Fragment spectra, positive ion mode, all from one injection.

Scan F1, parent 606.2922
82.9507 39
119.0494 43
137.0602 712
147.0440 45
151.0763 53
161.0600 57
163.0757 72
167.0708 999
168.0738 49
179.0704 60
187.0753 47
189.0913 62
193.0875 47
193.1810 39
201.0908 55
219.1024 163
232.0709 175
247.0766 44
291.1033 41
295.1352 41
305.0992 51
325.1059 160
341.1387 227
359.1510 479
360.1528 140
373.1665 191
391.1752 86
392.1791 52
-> C31H44NO11+; most likely C31H40O11 as [M+NH4]+. No structure assigned. (p = 0.98). Retention time: 755 s.

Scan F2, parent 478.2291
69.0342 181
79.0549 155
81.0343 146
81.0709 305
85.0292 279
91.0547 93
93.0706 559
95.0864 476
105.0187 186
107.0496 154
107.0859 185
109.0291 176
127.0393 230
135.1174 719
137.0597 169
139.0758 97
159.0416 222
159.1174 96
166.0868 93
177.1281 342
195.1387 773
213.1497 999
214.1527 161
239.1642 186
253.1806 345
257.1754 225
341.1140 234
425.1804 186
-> C21H36NO11+; most likely C21H32O11 as [M+NH4]+. No structure assigned. (p = 0.97). Retention time: 758 s.

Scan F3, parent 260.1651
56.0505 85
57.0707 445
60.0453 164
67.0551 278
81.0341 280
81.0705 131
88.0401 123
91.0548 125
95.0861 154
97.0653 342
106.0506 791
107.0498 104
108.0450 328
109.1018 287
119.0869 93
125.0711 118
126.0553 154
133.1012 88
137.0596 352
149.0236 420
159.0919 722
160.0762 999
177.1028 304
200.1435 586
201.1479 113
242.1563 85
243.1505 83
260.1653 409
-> Composition C16H22NO2+; not identified further. (p = 0.99). Retention time: 763 s.

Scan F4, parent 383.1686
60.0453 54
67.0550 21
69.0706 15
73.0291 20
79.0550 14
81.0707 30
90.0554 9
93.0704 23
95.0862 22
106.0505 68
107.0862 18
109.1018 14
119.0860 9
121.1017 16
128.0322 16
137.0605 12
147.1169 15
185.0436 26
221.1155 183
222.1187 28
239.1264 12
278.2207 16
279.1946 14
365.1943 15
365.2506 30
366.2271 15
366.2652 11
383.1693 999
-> C17H28NaO8+; most likely C17H28O8 as [M+Na]+. No structure assigned. (p = 0.96). Retention time: 767 s.

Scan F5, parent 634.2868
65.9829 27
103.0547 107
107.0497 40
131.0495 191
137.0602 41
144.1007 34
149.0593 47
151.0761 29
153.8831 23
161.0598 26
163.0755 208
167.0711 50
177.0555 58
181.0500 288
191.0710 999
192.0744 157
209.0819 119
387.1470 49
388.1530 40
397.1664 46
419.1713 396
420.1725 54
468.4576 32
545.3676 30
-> C32H44NO12+; most likely C32H40O12 as [M+NH4]+. No structure assigned. (p = 0.98). Retention time: 769 s.

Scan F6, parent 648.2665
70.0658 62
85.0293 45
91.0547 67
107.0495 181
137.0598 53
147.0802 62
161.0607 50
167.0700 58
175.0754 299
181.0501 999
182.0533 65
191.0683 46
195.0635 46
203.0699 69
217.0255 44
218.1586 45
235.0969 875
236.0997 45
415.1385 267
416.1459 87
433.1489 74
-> C32H42NO13+; most likely C32H38O13 as [M+NH4]+. No structure assigned. Another ion of the same compound would help confirm this. (p = 0.92). Retention time: 769 s.

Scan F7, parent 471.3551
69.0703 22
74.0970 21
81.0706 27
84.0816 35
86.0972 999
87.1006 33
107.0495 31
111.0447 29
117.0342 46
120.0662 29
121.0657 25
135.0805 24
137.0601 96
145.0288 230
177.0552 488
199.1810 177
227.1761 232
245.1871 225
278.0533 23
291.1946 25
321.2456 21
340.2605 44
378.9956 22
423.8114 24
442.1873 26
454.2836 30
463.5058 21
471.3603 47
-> C24H47N4O5+; most likely C24H46N4O5 as [M+H]+. No structure assigned. (p = 0.92). Retention time: 769 s.

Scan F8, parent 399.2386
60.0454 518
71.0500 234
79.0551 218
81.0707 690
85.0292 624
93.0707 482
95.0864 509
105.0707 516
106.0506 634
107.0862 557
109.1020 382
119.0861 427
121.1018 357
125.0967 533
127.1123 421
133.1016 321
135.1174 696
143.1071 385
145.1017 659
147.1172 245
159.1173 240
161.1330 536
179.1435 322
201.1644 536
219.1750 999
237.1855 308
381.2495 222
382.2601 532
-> Composition C21H35O7+; not identified further. (p = 1.00). Retention time: 770 s.

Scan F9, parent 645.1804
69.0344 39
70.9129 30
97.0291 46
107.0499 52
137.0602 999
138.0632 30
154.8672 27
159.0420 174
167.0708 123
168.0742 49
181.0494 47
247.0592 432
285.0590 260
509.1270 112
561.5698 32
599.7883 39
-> C29H34NaO15+; most likely C29H34O15 as [M+Na]+. No structure assigned. (p = 0.94). Retention time: 771 s.

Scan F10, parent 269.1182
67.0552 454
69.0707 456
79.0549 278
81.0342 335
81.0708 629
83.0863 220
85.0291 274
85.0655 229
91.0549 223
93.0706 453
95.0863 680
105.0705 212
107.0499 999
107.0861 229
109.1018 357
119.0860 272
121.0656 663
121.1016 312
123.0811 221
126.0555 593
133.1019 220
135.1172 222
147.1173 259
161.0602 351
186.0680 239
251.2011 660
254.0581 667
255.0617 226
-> C17H17O3+; most likely C17H16O3 as [M+H]+. No structure assigned. (p = 0.94). Retention time: 775 s.

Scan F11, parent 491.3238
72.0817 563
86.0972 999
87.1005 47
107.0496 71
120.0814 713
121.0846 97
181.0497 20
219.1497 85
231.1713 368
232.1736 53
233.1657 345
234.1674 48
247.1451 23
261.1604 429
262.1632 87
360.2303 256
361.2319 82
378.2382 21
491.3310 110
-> C26H43N4O5+; most likely C26H42N4O5 as [M+H]+. No structure assigned. (p = 0.94). Retention time: 776 s.

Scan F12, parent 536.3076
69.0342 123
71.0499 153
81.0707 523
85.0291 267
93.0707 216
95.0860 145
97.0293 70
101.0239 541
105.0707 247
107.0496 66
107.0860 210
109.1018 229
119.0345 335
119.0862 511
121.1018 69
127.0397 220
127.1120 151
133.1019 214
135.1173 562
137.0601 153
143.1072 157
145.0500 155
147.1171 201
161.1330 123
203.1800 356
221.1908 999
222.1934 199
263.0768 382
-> C25H46NO11+; most likely C25H42O11 as [M+NH4]+. No structure assigned. (p = 0.99). Retention time: 776 s.

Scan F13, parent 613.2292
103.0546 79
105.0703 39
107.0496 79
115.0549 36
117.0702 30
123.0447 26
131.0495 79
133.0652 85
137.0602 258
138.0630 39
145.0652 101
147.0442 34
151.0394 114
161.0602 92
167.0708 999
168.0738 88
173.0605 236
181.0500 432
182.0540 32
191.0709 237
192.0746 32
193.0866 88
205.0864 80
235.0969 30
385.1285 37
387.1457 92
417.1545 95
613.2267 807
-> No annotation. Retention time: 778 s.

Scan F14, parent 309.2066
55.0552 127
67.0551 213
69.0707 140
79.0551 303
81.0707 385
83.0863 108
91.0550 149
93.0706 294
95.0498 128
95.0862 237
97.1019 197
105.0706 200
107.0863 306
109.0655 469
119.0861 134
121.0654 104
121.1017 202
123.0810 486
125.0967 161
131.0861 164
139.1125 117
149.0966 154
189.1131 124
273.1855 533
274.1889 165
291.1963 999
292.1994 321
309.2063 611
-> Composition C18H29O4+; not identified further. (p = 1.00). Retention time: 779 s.

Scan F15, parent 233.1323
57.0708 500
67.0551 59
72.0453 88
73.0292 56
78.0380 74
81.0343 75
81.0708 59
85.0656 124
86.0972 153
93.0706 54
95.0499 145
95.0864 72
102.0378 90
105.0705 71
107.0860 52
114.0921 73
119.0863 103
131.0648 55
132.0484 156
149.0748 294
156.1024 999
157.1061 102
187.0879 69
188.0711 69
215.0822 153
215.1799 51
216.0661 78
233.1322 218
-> C10H21N2O2S+; most likely C10H20N2O2S as [M+H]+. No structure assigned. Class: Carboxylic acids and derivatives. (p = 0.94). Retention time: 780 s.
Candidates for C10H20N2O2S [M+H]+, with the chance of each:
  0.15 CCC(C)C(=O)NCCC(=O)NCCS (in silico)
  0.85 other

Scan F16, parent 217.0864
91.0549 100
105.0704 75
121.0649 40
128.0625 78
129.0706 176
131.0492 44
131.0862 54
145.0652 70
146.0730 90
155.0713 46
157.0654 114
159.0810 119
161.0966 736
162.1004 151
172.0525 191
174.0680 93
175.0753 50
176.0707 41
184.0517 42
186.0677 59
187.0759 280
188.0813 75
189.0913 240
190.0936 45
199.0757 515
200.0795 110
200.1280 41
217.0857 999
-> Composition C13H13O3+; not identified further. (p = 1.00). Retention time: 783 s.

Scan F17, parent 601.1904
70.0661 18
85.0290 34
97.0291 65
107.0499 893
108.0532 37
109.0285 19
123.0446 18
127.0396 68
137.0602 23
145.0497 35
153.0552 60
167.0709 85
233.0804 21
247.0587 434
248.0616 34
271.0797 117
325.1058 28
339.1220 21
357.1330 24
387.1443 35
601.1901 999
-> C28H34NaO13+; most likely C28H34O13 as [M+Na]+. No structure assigned. Class: Organooxygen compounds. (p = 0.94). Retention time: 787 s.

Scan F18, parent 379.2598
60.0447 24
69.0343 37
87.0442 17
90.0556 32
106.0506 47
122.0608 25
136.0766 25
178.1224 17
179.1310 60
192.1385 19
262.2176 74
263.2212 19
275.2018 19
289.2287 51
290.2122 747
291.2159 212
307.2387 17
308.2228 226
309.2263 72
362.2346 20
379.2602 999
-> C21H35N2O4+; most likely C21H34N2O4 as [M+H]+. No structure assigned. (p = 0.71). Retention time: 790 s.

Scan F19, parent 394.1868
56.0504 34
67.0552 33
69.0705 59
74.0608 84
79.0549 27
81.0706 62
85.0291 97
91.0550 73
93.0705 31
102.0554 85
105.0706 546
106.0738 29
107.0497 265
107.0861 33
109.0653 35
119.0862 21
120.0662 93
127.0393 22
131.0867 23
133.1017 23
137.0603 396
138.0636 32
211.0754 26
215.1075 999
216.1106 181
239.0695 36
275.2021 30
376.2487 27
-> C20H28NO7+; most likely C20H24O7 as [M+NH4]+. No structure assigned. Class: Stilbenes. (p = 1.00). Retention time: 792 s.
Candidates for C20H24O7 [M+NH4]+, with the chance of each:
  0.14 OCC1OC(Oc2cc(O)cc(CCc3ccccc3)c2)C(O)C(O)C1O (in silico)
  0.03 OCC1OC(Oc2ccc(CCc3ccccc3)c(O)c2)C(O)C(O)C1O
  0.83 other

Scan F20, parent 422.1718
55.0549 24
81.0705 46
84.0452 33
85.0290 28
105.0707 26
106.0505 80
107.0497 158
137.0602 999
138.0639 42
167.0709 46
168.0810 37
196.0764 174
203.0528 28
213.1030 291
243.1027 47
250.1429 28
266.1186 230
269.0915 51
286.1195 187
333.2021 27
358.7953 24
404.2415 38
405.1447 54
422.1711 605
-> Level 4: C23H23N3O5 | [M+H]+. Retention time: 792 s.

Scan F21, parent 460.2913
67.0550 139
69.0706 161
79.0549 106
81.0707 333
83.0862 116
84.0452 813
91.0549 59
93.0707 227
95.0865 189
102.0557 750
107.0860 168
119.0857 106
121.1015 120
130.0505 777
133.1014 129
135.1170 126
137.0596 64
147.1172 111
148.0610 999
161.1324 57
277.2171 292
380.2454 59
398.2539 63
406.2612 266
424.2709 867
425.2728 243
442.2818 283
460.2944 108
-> C23H42NO8+; most likely C23H41NO8 as [M+H]+. No structure assigned. Class: Carboxylic acids and derivatives. (p = 0.90). Retention time: 793 s.

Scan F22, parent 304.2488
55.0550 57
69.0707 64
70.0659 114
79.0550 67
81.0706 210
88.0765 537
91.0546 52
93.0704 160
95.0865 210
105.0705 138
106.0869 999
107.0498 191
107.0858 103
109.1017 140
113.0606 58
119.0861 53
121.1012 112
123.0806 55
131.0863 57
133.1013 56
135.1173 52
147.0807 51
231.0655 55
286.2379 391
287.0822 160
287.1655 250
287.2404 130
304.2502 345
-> Composition C16H34NO4+; not identified further. (p = 0.99). Retention time: 797 s.

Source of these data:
Organism: Cyrtopodium glutiniferum
Acquired on: Q Exactive Plus
Study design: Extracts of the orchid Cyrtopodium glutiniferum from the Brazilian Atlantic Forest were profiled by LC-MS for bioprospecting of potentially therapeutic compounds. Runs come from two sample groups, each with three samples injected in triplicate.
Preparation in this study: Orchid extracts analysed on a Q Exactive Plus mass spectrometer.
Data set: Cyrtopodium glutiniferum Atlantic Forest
